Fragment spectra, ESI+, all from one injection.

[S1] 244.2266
[226.216:8] <C14H28NO+ loss of H2O>
[223.170:7]
[183.174:12] <C12H23O+ loss of C2H7NO>
[123.115:6]
[113.964:6]
[112.952:6]
[109.100:6]
[86.059:6] <C4H8NO+>
[85.101:16] <C6H13+>
[85.004:7]
[83.086:8] <C6H11+>
[81.070:15] <C6H9+>
[79.054:7] <C6H7+>
[71.085:13] <C5H11+>
[67.937:6]
[63.064:7]
[62.061:100] <C2H8NO+>
[57.070:29] <C4H9+>
Call: [M+H]+ of NAE 12:0, C14H29NO2 (rule-based lipid annotation). It comes off at 16.6 min.

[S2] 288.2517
[228.208:6]
[227.201:20] <C14H27O2+ loss of C2H7NO>
[106.085:100] <C4H12NO2+>
[88.078:12]
[85.100:10] <C6H13+>
Call: [M+H]+ of C16H33NO3: Lauryl diethanolamide, CCCCCCCCCCCC(=O)N(CCO)CCO, or an isomer much like it. Likely class: Fatty Acyls. It comes off at 16.2 min.
Chance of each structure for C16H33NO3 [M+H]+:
Lauryl diethanolamide, CCCCCCCCCCCC(=O)N(CCO)CCO 15%
other 85%

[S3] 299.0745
[249.000:5]
[163.040:5]
[153.018:100] <C7H5O4+>
[143.035:6]
[125.024:10] <C6H5O3+>
[107.014:6]
[97.029:7] <C5H5O2+>
[95.062:4]
[79.018:22] <C5H3O+>
Call: Ion formula C13H15O8+; adduct and structure open. Likely class: Benzene and substituted derivatives. It comes off at 9.1 min.
Chance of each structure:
O=C(OC1COC2C(O)COC12)c1cc(O)c(O)c(O)c1 as [M+H]+ 8%
CC1OC(O)C(OC(=O)c2cc(O)c(O)c(O)c2)C(O)C1O as [M+H-H2O]+ (in silico) 6%
CC(O)C(O)C(O)C(C=O)OC(=O)c1cc(O)c(O)c(O)c1 as [M+H-H2O]+ (in silico) 6%
CC1OC(O)C(O)C(OC(=O)c2cc(O)c(O)c(O)c2)C1O as [M+H-H2O]+ 5%
other 75%

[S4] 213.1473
[181.122:26] <C11H17O2+ loss of CH4O>
[163.111:9] <C11H15O+ loss of CH6O2>
[145.102:12] <C11H13+ loss of CH8O3>
[136.123:9]
[135.117:19] <C10H15+ loss of C2H6O3>
[135.080:12] <C9H11O+ loss of C3H10O2>
[125.060:46] <C7H9O2+ loss of C5H12O>
[111.079:11]
[111.044:100] <C6H7O2+>
[109.065:26] <C7H9O+>
[107.086:17] <C8H11+>
[105.070:18] <C8H9+>
[93.070:25] <C7H9+>
[91.057:15]
[79.053:9]
[57.070:24] <C4H9+>
[57.033:9] <C3H5O+>
[55.055:33]
Call: Likely formula C12H20O3 ([M+H]+, ion C12H21O3+). It comes off at 16.7 min.

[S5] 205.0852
[205.088:12] <precursor>
[190.062:100] <C11H10O3+•>
[177.092:14]
[175.070:13]
[173.060:15] <C11H9O2+ loss of CH4O>
[161.059:19] <C10H9O2+ loss of C2H4O>
[147.043:22] <C9H7O2+ loss of C3H6O>
[145.064:26] <C10H9O+ loss of C2H4O2>
[144.059:20]
[131.047:16]
[121.028:28] <C7H5O2+ loss of C5H8O>
[119.058:11]
[117.070:13] <C9H9+ loss of C3H4O3>
[115.055:44] <C9H7+ loss of C3H6O3>
[106.074:14]
[103.054:11] <C8H7+>
[91.054:14] <C7H7+>
[77.038:26] <C6H5+>
Call: Ion formula C12H13O3+; adduct and structure open. It comes off at 12.2 min.

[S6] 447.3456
[430.333:11]
[411.326:5] <C28H43O2+ loss of 2 H2O>
[310.283:7]
[309.276:5]
[291.269:6] <C20H35O+>
[281.039:7]
[279.273:7]
[261.258:7] <C19H33+>
[191.106:10] <C12H15O2+>
[175.073:7]
[152.077:15]
[151.076:100] <C9H11O2+>
[137.131:8]
[133.066:6]
[123.080:27] <C8H11O+>
Call: Ion formula C28H47O4+; adduct and structure open. Likely class: Prenol lipids. It comes off at 13.2 min.
Chance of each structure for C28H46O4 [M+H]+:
13'-Carboxy-gamma-tocopherol, Cc1c(O)cc2c(c1C)OC(C)(CCCC(C)CCCC(C)CCCC(C)C(=O)O)CC2 24%
COc1cc(C)c2c(c1)CCC(C)(CCCC(C)CCCC(C)CCCC(C)C(=O)O)O2 4%
other 72%

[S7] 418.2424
[402.218:18]
[401.217:73] <C20H33O8+ loss of NH3>
[329.160:14] <C16H25O7+ loss of C4H11NO>
[311.146:8]
[255.160:9] <C14H23O4+>
[202.113:12]
[201.138:6]
[201.112:100] <C10H17O4+>
[183.103:17] <C13H13N+•>
[147.067:10]
[129.054:45] <C6H9O3+>
[112.046:6]
[111.068:6]
[111.044:53] <C6H7O2+>
[101.060:62] <C5H9O2+>
[83.048:15]
[73.065:7] <C4H9O+>
[55.055:14] <C4H7+>
Call: Ion formula C20H36NO8+; adduct and structure open. It comes off at 15.7 min.

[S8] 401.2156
[401.213:4] <precursor>
[329.164:5]
[311.149:7] <C16H23O6+ loss of C4H10O2>
[255.851:4]
[255.154:4]
[202.115:9]
[201.112:100] <C10H17O4+>
[183.100:26]
[147.063:26]
[129.054:69] <C6H9O3+>
[111.043:42] <C6H7O2+>
[101.060:49] <C5H9O2+>
[101.038:9] <C8H5+>
[83.049:15] <C5H7O+>
[73.063:10]
[71.002:7]
[56.057:6]
[55.055:13] <C4H7+>
Call: Ion formula C20H33O8+; adduct and structure open. Likely class: Carboxylic acids and derivatives. It comes off at 15.8 min.

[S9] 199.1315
[181.124:8]
[163.114:12]
[145.103:18]
[135.170:5]
[135.116:12] <C10H15+ loss of CH2O2 + H2O>
[135.080:13] <C9H11O+ loss of C2H8O2>
[125.059:31] <C7H9O2+ loss of C4H10O>
[112.048:14]
[111.043:100] <C6H7O2+ loss of C5H12O>
[107.084:21] <C8H11+ loss of C3H8O3>
[105.046:6]
[97.065:11] <C6H9O+>
[95.088:7]
[87.047:5]
[83.049:5] <C5H7O+>
[71.928:10]
[57.070:39] <C4H9+>
[55.054:55] <C4H7+>
Call: Ion formula C11H19O3+; adduct and structure open. It comes off at 13.0 min.

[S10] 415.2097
[367.013:6]
[227.132:8]
[219.023:8]
[199.112:7] <C14H15O+>
[165.875:7]
[133.063:7]
[120.088:8]
[119.085:100] <C9H11+>
[111.044:6] <C6H7O2+>
[110.919:13]
[97.101:11] <C7H13+>
[93.075:5]
Call: Ion formula C24H31O6+; adduct and structure open. It comes off at 16.1 min.
Chance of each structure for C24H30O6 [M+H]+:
Austinoneol, C=C1C2(C)CC3=C(C)C4(C=CC(=O)OC4(C)C)CCC3(C)C1(C(=O)OC)C(=O)C2O 12%
other 88%

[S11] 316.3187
[316.320:100] <precursor>
[298.365:2]
[272.291:2]
[183.177:3]
[153.138:2]
[106.084:2]
[102.092:2]
[89.079:2]
[88.098:4]
[88.076:10]
[85.102:2]
[71.084:3]
[70.083:2]
[70.065:15]
[57.070:16] <C4H9+>
[57.057:3]
[55.054:3] <C4H7+>
[45.033:3] <C2H5O+>
Call: Ion formula C19H42NO2+; adduct and structure open. Likely class: Fatty Acyls. It comes off at 15.0 min.

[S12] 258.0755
[258.074:13] <precursor>
[244.063:6]
[226.049:8] <C13H8NO3+ loss of CH4O>
[199.057:11]
[198.055:100] <C12H8NO2+ loss of C2H4O2>
[192.042:5]
[171.061:6]
[170.107:6]
[170.063:9]
[156.067:4]
[155.058:6]
[153.062:5]
[152.052:6]
[142.065:11] <C10H8N+>
[140.049:22] <C10H6N+>
[130.029:5]
[116.048:7]
[115.053:58] <C9H7+>
Call: Likely formula C14H11NO4 ([M+H]+, ion C14H12NO4+). It comes off at 11.9 min.

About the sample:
Organism or sample type: Nepenthes x ventrata
Instrument: Bruker Daltonics maXis series
Study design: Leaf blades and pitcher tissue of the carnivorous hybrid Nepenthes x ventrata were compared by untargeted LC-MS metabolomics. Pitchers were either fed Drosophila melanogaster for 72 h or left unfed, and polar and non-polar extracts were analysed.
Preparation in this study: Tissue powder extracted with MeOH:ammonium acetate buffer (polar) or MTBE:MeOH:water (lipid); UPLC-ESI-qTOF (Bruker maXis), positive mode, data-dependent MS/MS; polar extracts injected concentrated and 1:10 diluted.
Material: leaf blade
Time: 72 h
Method: concentrated injection, positive mode
Treatment: untreated (no prey)
Extract: polar (methanol buffer)
Dataset: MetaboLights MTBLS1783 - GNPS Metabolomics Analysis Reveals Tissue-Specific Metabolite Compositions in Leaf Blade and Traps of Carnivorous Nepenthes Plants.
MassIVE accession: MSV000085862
